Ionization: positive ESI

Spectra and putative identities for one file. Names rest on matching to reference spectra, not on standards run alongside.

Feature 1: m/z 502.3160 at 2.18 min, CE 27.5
91.054 <7.1> (C7H7+)
111.080 <9.1>
133.101 <100.0> (C10H13+)
149.096 <25.3> (C10H13O+)
153.091 <9.8> (C9H13O2+)
171.101 <16.4> (C9H15O3+)
189.112 <9.7> (C9H17O4+)
Interpretation: C29H40O6, [M+NH4]+: CCCc1ccc(C2OC(C(O)CO)C3OC(c4ccc(CCC)cc4)OC(CCC)C3O2)cc1 or an isomer (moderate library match). (Benzene and substituted derivatives)

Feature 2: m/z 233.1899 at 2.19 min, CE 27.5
69.070 <7.8> (C5H9+)
107.049 <35.0> (C7H7O+)
135.080 <100.0> (C9H11O+)
149.096 <15.4> (C10H13O+)
163.112 <57.2> (C11H15O+)
Interpretation: The ion is C16H25O+. (p = 1.00)

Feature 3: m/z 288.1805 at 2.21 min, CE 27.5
81.070 <45.9> (C6H9+)
85.028 <100.0> (C4H5O2+)
95.085 <22.2> (C7H11+)
127.075 <33.0> (C7H11O2+)
137.132 <22.9> (C10H17+)
288.180 <89.2> (C14H26NO5+ precursor)
Interpretation: The ion is C14H26NO5+. (p = 0.95)

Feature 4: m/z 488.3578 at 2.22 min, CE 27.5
57.070 <41.7> (C4H9+)
74.096 <60.8>
89.060 <100.0>
121.065 <55.5> (C8H9O+)
133.086 <50.9>
165.091 <36.6> (C10H13O2+)
177.112 <16.4>
209.117 <15.5> (C12H17O3+)
233.190 <18.7> (C16H25O+)
277.216 <31.1>
359.206 <48.3> (C18H31O7+)
471.330 <19.5> (C26H47O7+)
Interpretation: The ion is C26H50NO7+. Class: Benzene and substituted derivatives. (p = 1.00)

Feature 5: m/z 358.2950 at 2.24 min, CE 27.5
60.081 <14.2> (C3H10N+)
85.028 <100.0> (C4H5O2+)
98.984 <11.8>
299.221 <15.2> (C17H31O4+)
358.294 <75.1> (C20H40NO4+ precursor)
Interpretation: The ion is C20H40NO4+. Class: Fatty Acyls. (p = 1.00)

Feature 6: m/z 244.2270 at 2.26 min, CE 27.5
57.070 <60.9> (C4H9+)
62.060 <100.0> (C2H8NO+)
68.931 <3.3>
69.083 <4.5>
71.085 <53.2> (C5H11+)
85.101 <31.0> (C6H13+)
100.075 <5.1> (C5H10NO+)
226.182 <3.0>
226.216 <32.3> (C14H28NO+)
244.227 <13.0> (C14H30NO2+ precursor)
Interpretation: Fragments are those of a N-acylethanolamine. Mass fits NAE 12:0, C14H29NO2, as [M+H]+.

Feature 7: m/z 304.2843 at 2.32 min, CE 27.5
56.050 <5.5> (C3H6N+)
57.070 <5.3> (C4H9+)
58.065 <5.3> (C3H8N+)
60.044 <0.9> (C2H6NO+)
69.016 <0.8>
71.085 <4.1> (C5H11+)
74.060 <8.1> (C3H8NO+)
85.028 <1.1> (C4H5O2+)
85.101 <1.9> (C6H13+)
86.060 <1.8> (C4H8NO+)
88.076 <3.8> (C4H10NO+)
118.086 <3.3> (C5H12NO2+)
122.081 <14.9> (C4H12NO3+)
256.263 <21.2> (C16H34NO+)
257.267 <1.9>
286.274 <2.2> (C17H36NO2+)
287.203 <0.8>
304.284 <100.0> (C17H38NO3+ precursor)
Interpretation: The ion is C17H38NO3+. Class: Organonitrogen compounds. (p = 0.98)

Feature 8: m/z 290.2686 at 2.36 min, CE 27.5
56.050 <3.4> (C3H6N+)
57.070 <1.9> (C4H9+)
58.065 <2.9> (C3H8N+)
71.085 <1.4> (C5H11+)
74.060 <4.8> (C3H8NO+)
88.076 <4.6> (C4H10NO+)
118.086 <2.0> (C5H12NO2+)
122.081 <5.7> (C4H12NO3+)
168.149 <4.6>
229.202 <1.5>
242.247 <28.5> (C15H32NO+)
243.250 <1.7>
272.258 <1.7> (C16H34NO2+)
290.268 <100.0> (C16H36NO3+ precursor)
Interpretation: The ion is C16H36NO3+. Class: Organonitrogen compounds. (p = 0.99)

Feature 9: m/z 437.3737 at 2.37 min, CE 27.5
67.054 <22.8> (C5H7+)
81.070 <39.6> (C6H9+)
93.070 <17.1> (C7H9+)
95.085 <45.1> (C7H11+)
105.069 <16.7> (C8H9+)
107.086 <17.0> (C8H11+)
109.101 <22.9> (C8H13+)
119.085 <22.9> (C9H11+)
121.101 <28.8>
131.085 <16.1> (C10H11+)
135.117 <16.8> (C10H15+)
145.101 <21.5> (C11H13+)
159.117 <14.3> (C12H15+)
276.232 <16.4> (C18H30NO+)
367.298 <29.6>
384.325 <72.7> (C26H42NO+)
385.309 <92.4>
386.313 <13.4>
402.336 <100.0> (C26H44NO2+)
403.320 <25.5>
419.362 <15.1> (C26H47N2O2+)
420.346 <25.3> (C26H46NO3+)
437.372 <26.3> (C26H49N2O3+ precursor)
Interpretation: Ion C26H49N2O3+; neutral C26H48N2O3, RDBE 4; structure open.

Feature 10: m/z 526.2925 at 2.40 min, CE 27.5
55.054 <2.7>
57.034 <2.7>
62.060 <4.6> (C2H8NO+)
67.054 <15.9> (C5H7+)
69.070 <3.2>
69.097 <2.9>
79.054 <15.3> (C6H7+)
81.070 <10.3> (C6H9+)
89.060 <2.4>
91.054 <13.8> (C7H7+)
93.070 <15.8> (C7H9+)
95.085 <8.9> (C7H11+)
105.070 <11.8> (C8H9+)
107.085 <5.8> (C8H11+)
109.101 <2.4>
117.070 <7.6> (C9H9+)
119.085 <9.1> (C9H11+)
121.101 <4.4>
129.070 <4.3> (C10H9+)
131.085 <10.0> (C10H11+)
133.101 <6.9> (C10H13+)
143.085 <4.4> (C11H11+)
145.101 <5.8> (C11H13+)
147.117 <3.6>
159.117 <2.7>
183.117 <2.7>
385.273 <100.0> (C25H37O3+)
386.276 <9.2>
Interpretation: Fragments are those of a lysophosphatidylethanolamine. Mass fits LPE 22:6, C27H44NO7P, as [M+H]+.

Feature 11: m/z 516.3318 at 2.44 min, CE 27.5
85.065 <6.4> (C5H9O+)
91.054 <5.7> (C7H7+)
111.081 <7.4> (C7H11O+)
133.101 <100.0> (C10H13+)
149.096 <23.8> (C10H13O+)
153.091 <7.9> (C9H13O2+)
171.101 <18.2> (C9H15O3+)
189.112 <14.5> (C9H17O4+)
Interpretation: The ion is best explained as C30H46NO6+.

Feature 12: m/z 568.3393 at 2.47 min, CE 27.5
60.081 <2.8>
86.096 <12.7> (C5H12N+)
104.107 <8.4> (C5H14NO+)
125.000 <4.9> (C2H6O4P+)
184.073 <100.0>
Interpretation: lysophosphatidylcholine; LPC 22:6; C30H50NO7P; [M+H]+.

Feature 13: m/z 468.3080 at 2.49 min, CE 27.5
60.081 <6.6> (C3H10N+)
68.943 <2.5>
68.982 <3.4>
69.002 <2.3>
69.023 <2.7>
69.071 <2.6>
86.096 <17.3> (C5H12N+)
104.107 <89.9> (C5H14NO+)
125.000 <5.5> (C2H6O4P+)
184.073 <100.0>
285.242 <2.9>
450.297 <7.1> (C22H45NO6P+)
468.308 <10.5> (C22H47NO7P+ precursor)
Interpretation: Lipid: LPC 14:0 (C22H46NO7P, [M+H]+).

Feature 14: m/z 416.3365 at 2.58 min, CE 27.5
60.081 <11.5> (C3H10N+)
68.978 <2.8>
85.028 <96.5> (C4H5O2+)
86.032 <2.1>
103.039 <3.9> (C4H7O3+)
119.085 <3.5>
144.102 <3.7>
145.049 <9.2> (C6H9O4+)
339.252 <3.5>
357.263 <2.3>
416.336 <100.0> (C23H46NO5+ precursor)
Interpretation: Level 3: CAR 16:0;O | C23H45NO5 | [M+H]+.

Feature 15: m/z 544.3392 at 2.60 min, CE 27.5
60.081 <3.1>
86.096 <11.3> (C5H12N+)
104.107 <6.2> (C5H14NO+)
125.000 <4.8> (C2H6O4P+)
184.073 <100.0>
185.077 <2.0>
Interpretation: Lipid: LPC 20:4 (C28H50NO7P, [M+H]+).

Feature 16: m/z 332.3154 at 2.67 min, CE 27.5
57.070 <2.0> (C4H9+)
70.065 <3.1> (C4H8N+)
71.085 <1.5> (C5H11+)
85.028 <1.2> (C4H5O2+)
85.101 <0.8>
88.076 <14.5> (C4H10NO+)
98.984 <2.0>
102.091 <3.9> (C5H12NO+)
132.102 <1.2>
150.112 <3.3> (C6H16NO3+)
270.279 <29.4> (C17H36NO+)
271.282 <2.5>
314.305 <2.3> (C19H40NO2+)
332.315 <100.0> (C19H42NO3+ precursor)
Interpretation: The ion is C19H42NO3+. Class: Organonitrogen compounds. (p = 0.99)

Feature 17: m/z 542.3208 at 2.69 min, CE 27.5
59.061 <23.2>
86.096 <22.0> (C5H12N+)
104.107 <28.1> (C5H14NO+)
146.981 <16.0> (C2H5NaO4P+)
184.073 <100.0>
Interpretation: The ion is C26H50NNaO7P+. Class: Glycerophospholipids. This ion alone may not settle the call. (p = 0.98)

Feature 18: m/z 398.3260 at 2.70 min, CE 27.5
60.081 <16.2> (C3H10N+)
68.929 <2.9>
68.952 <2.6>
81.070 <2.1>
85.028 <100.0> (C4H5O2+)
144.102 <3.8>
149.023 <3.0>
184.073 <9.9>
219.211 <2.3>
237.221 <2.8>
339.253 <5.8> (C20H35O4+)
398.326 <76.6> (C23H44NO4+ precursor)
Interpretation: [M+H]+ of CAR 16:1, C23H43NO4 (rule-based lipid annotation). The chain is known only by its carbons and double bonds.

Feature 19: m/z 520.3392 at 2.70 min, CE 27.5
60.081 <2.5>
86.096 <12.1> (C5H12N+)
104.107 <22.3> (C5H14NO+)
125.000 <4.4> (C2H6O4P+)
184.073 <100.0>
219.174 <5.5> (C15H23O+)
Interpretation: [M+H]+ of LPC 18:2, C26H50NO7P (rule-based lipid annotation).

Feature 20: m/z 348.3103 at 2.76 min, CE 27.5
58.065 <3.3> (C3H8N+)
74.060 <3.6> (C3H8NO+)
86.060 <4.4> (C4H8NO+)
88.076 <4.8> (C4H10NO+)
144.102 <3.4> (C7H14NO2+)
166.108 <5.1> (C6H16NO4+)
256.263 <18.4> (C16H34NO+)
300.290 <7.4> (C18H38NO2+)
348.310 <100.0> (C19H42NO4+ precursor)
Interpretation: The ion is C19H42NO4+. (p = 0.98)

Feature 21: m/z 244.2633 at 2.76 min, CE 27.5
57.070 <7.5> (C4H9+)
62.060 <13.5> (C2H8NO+)
71.085 <5.3> (C5H11+)
85.101 <3.4> (C6H13+)
100.076 <0.9>
226.216 <2.7>
226.253 <1.7> (C15H32N+)
244.263 <100.0> (C15H34NO+ precursor)
Interpretation: The ion is C15H34NO+. (p = 1.00)

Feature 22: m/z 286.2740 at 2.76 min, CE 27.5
55.054 <0.6>
57.070 <1.0> (C4H9+)
68.919 <0.7>
68.930 <1.1>
68.999 <1.0>
69.070 <1.3> (C5H9+)
69.100 <0.8>
70.065 <2.6> (C4H8N+)
71.085 <0.7>
74.060 <0.6>
83.085 <1.0> (C6H11+)
85.101 <0.6>
86.060 <2.3> (C4H8NO+)
88.076 <23.3> (C4H10NO+)
97.101 <0.7>
104.070 <1.5> (C4H10NO2+)
106.086 <2.2> (C4H12NO2+)
114.091 <0.9> (C6H12NO+)
118.086 <3.5> (C5H12NO2+)
210.221 <0.8>
226.253 <5.8> (C15H32N+)
227.200 <3.0> (C14H27O2+)
242.247 <1.7> (C15H32NO+)
268.263 <1.0> (C17H34NO+)
286.274 <100.0> (C17H36NO2+ precursor)
Interpretation: The ion is C17H36NO2+. (p = 0.95).
Structure candidates for C17H35NO2 [M+H]+, most likely first: 2-[2-hydroxyethyl(tridec-1-enyl)amino]ethanol, CCCCCCCCCCCC=CN(CCO)CCO (0.15) | something else (0.85)
